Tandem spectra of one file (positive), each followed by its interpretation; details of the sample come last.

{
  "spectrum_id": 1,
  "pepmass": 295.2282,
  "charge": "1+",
  "ions": [[277.216,100,"C18H29O2+ loss of H2O"],[259.206,52],[67.053,33,"C5H7+"],[99.079,25,"C6H11O+"],[121.100,23,"C9H13+"],[157.083,23],[209.151,17],[91.053,16,"C7H7+"],[57.032,16],[139.074,15,"C8H11O2+"],[195.138,15],[135.116,13,"C10H15+"],[159.116,12,"C12H15+"],[83.085,11,"C6H11+"]]
}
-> The ion is C18H31O3+. It comes off at 6.5 min.

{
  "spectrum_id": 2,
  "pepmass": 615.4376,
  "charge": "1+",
  "ions": [[137.059,100,"C8H9O2+"],[308.221,39,"C18H30NO3+"],[184.169,20,"C11H22NO+"]]
}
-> The ion is C36H59N2O6+. Likely class: Phenols. It comes off at 6.6 min.
Chance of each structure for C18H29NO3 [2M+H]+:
Dihydrocapsaicin, COc1cc(CNC(=O)CCCCCCC(C)C)ccc1O: 0.30
n-vanillyldecanamide, CCCCCCCCCC(=O)NCc1ccc(O)c(OC)c1: 0.21
N-[(4-hydroxy-3-methoxyphenyl)methyl]-7-methylnonanamide, CCC(C)CCCCCC(=O)NCc1ccc(O)c(OC)c1: 0.06
other: 0.43

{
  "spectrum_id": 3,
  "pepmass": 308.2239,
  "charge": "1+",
  "ions": [[137.059,100,"C8H9O2+"],[122.035,38,"C7H6O2+•"],[94.041,19,"C6H6O+•"],[79.053,4,"C6H7+"],[77.038,3,"C6H5+"]]
}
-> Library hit: Dihydrocapsaicin; C18H29NO3; [M+H]+; COc1cc(CNC(=O)CCCCCCC(C)C)ccc1O. Alternative with the same formula: n-vanillyldecanamide (CCCCCCCCCC(=O)NCc1ccc(O)c(OC)c1). Compound class: Phenols. It comes off at 6.6 min.

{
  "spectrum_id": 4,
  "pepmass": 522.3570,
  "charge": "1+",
  "ions": [[184.073,100,"C5H15NO4P+"],[522.355,81,"C26H53NO7P+ precursor"],[104.106,74,"C5H14NO+"],[504.344,13,"C26H51NO6P+ loss of H2O"],[86.096,7,"C5H12N+"],[60.081,5,"C3H10N+"],[71.071,4]]
}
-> [M+H]+ of LPC 18:1, C26H52NO7P (rule-based lipid annotation). It comes off at 7.3 min.

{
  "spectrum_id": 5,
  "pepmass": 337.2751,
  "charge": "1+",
  "ions": [[93.069,100,"C7H9+"],[57.071,98],[67.054,90,"C5H7+"],[217.193,80,"C16H25+"],[121.101,79,"C9H13+"],[95.084,77,"C7H11+"],[133.101,72,"C10H13+"],[277.215,70,"C18H29O2+ loss of C3H8O"],[107.084,66,"C8H11+"],[163.149,64],[171.115,60],[153.089,58],[175.146,58,"C13H19+"],[161.094,52]]
}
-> The ion is C21H37O3+. It comes off at 7.4 min.
Chance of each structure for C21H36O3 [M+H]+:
Pregnanetriol, CC(O)C1(O)CCC2C3CCC4CC(O)CCC4(C)C3CCC21C: 0.35
other: 0.65

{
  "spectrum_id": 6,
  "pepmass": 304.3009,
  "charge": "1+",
  "ions": [[91.053,100,"C7H7+"],[58.064,40,"C3H8N+"],[57.068,17],[119.083,6],[118.063,5],[212.234,4]]
}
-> [M]+ of C21H38N: Benzododecinium, CCCCCCCCCCCC[N+](C)(C)Cc1ccccc1, or an isomer much like it. Likely class: Benzene and substituted derivatives. It comes off at 7.4 min.
Chance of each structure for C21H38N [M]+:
Benzododecinium, CCCCCCCCCCCC[N+](C)(C)Cc1ccccc1: 0.95
other: 0.05

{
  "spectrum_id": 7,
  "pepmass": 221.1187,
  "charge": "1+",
  "ions": [[91.053,100,"C7H7+"],[41.038,52,"C3H5+"],[79.054,45,"C6H7+"],[77.038,39,"C6H5+"],[131.049,28,"C9H7O+ loss of C4H10O2"],[107.086,22],[55.052,21],[109.063,18,"C7H9O+"],[115.053,18,"C9H7+"],[121.063,15,"C8H9O+"],[105.069,15,"C8H9+"],[133.099,13],[137.059,13,"C8H9O2+ loss of C5H8O"],[116.058,12]]
}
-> The ion is C13H17O3+. It comes off at 7.5 min.

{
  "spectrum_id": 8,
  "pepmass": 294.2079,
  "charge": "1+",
  "ions": [[221.117,100,"C13H17O3+ loss of C4H11N"],[161.095,60,"C11H13O+"],[57.069,58,"C4H9+"],[203.105,48],[175.111,37,"C12H15O+"],[179.105,21,"C11H15O2+"],[165.053,21,"C9H9O3+"],[119.086,4],[276.111,3],[217.157,3]]
}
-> The ion is C17H28NO3+. It comes off at 7.5 min.

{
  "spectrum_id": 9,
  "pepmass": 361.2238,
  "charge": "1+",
  "ions": [[185.080,100,"C9H13O4+"],[129.017,22,"C5H5O4+"],[259.154,11],[157.013,6,"C6H5O5+"],[361.220,3,"C18H33O7+ precursor"]]
}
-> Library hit: Tributyl citrate; C18H32O7; [M+H]+; CCCCOC(=O)CC(O)(CC(=O)OCCCC)C(=O)OCCCC. A positional isomer or stereoisomer could give the same spectrum. Compound class: Carboxylic acids and derivatives. It comes off at 7.8 min.

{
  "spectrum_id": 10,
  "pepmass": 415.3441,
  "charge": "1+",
  "ions": [[125.095,100,"C8H13O+"],[97.100,84,"C7H13+"],[143.107,76],[55.054,56,"C4H7+"],[83.084,49,"C6H11+"],[153.128,49],[135.117,48,"C10H15+"],[219.210,43,"C16H27+"],[237.218,37],[149.130,34],[43.054,33,"C3H7+"],[171.137,32,"C10H19O2+"],[89.058,28],[57.068,24]]
}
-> C24H47O5+; most likely C24H46O5 as [M+H]+. No structure assigned. Likely class: Fatty Acyls. It comes off at 9.2 min.

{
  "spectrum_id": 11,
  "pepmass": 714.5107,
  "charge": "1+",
  "ions": [[573.487,100,"C37H65O4+"],[95.083,68],[69.068,57,"C5H9+"],[57.032,57],[85.099,49],[67.052,45],[163.147,39,"C12H19+"],[184.074,37,"C12H10NO+"],[127.111,36,"C8H15O+"],[135.116,34,"C10H15+"],[97.100,33,"C7H13+"],[81.069,32,"C6H9+"],[599.499,29],[79.053,29]]
}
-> The ion is C39H73NO8P+. Likely class: Glycerophospholipids. It comes off at 10.0 min.

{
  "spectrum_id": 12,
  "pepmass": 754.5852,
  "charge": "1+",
  "ions": [[574.516,100,"C37H68NO3+"],[736.571,89,"C43H78NO8+ loss of H2O"],[556.505,66,"C37H66NO2+"],[276.268,45],[737.573,25],[538.497,22],[56.049,21,"C3H6N+"],[558.523,16,"C37H68NO2+"],[97.099,14],[557.515,13,"C37H67NO2+•"],[575.521,12],[394.331,12],[281.262,11],[376.323,11]]
}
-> Lipid HexCer 37:3;O3 (C43H79NO9, [M+H]+); chains and positions are not fixed. It comes off at 10.1 min.

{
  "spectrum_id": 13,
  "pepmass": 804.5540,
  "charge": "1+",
  "ions": [[146.980,100,"C2H5NaO4P+"],[621.484,60],[599.501,18,"C39H67O4+"],[86.095,12,"C5H12N+"],[502.327,6],[161.132,6,"C12H17+"],[95.083,6],[263.237,5],[149.132,5],[45.033,5],[745.475,5,"C41H71NaO8P+ loss of C3H9N"],[804.546,4,"C44H80NNaO8P+ precursor"],[123.116,4,"C9H15+"],[67.052,4]]
}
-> [M+Na]+ of C44H80NO8P. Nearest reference: PC 36:4; the fit is partial. Only the total of carbons and double bonds is known. Compound class: phosphatidylcholine. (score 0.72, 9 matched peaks). It comes off at 10.2 min.

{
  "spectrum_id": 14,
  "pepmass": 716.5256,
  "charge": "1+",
  "ions": [[716.523,100,"C39H75NO8P+ precursor"],[575.504,75],[576.504,15],[184.073,8,"C5H15NO4P+"],[101.094,6],[494.866,6],[313.273,5,"C19H37O3+"],[59.048,4,"C3H7O+"],[337.268,4],[447.314,4],[630.957,4],[623.477,3,"C37H68O5P+ loss of C2H7NO3"],[45.032,3],[571.394,3]]
}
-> Formula only (level 4): ion C39H75NO8P+; adduct uncertain. It comes off at 10.4 min.

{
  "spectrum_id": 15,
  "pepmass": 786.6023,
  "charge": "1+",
  "ions": [[786.600,100,"C44H85NO8P+ precursor"],[184.073,12,"C5H15NO4P+"],[60.081,5,"C3H10N+"],[117.090,5,"C6H13O2+"],[57.033,3,"C3H5O+"],[750.531,3],[337.273,2],[601.519,2,"C42H67NO+•"],[781.972,2],[594.464,1],[233.173,1,"C12H25O4+"],[504.701,1],[772.090,1],[770.630,1]]
}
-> PC 36:2, C44H84NO8P, [M+H]+; phosphatidylcholine by its class-specific fragments. It comes off at 10.7 min.

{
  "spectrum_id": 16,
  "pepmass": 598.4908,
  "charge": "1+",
  "ions": [[89.059,100],[71.084,82,"C5H11+"],[69.069,56,"C5H9+"],[133.083,56],[177.111,48],[87.043,44,"C4H7O2+"],[598.488,43,"C31H68NO9+ precursor"],[85.101,43,"C6H13+"],[183.211,43],[57.069,42,"C4H9+"],[117.092,40],[257.245,38,"C16H33O2+"],[175.133,37],[111.115,36,"C8H15+"]]
}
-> The ion is C31H68NO9+. It comes off at 10.9 min.

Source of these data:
Organism: Aspergillus parvulus
Acquired on: 6545 Q-TOF LC/MS
Setting: agar plate screening
Strain: IBT 22039
Medium: malt extract autolysate agar
Study: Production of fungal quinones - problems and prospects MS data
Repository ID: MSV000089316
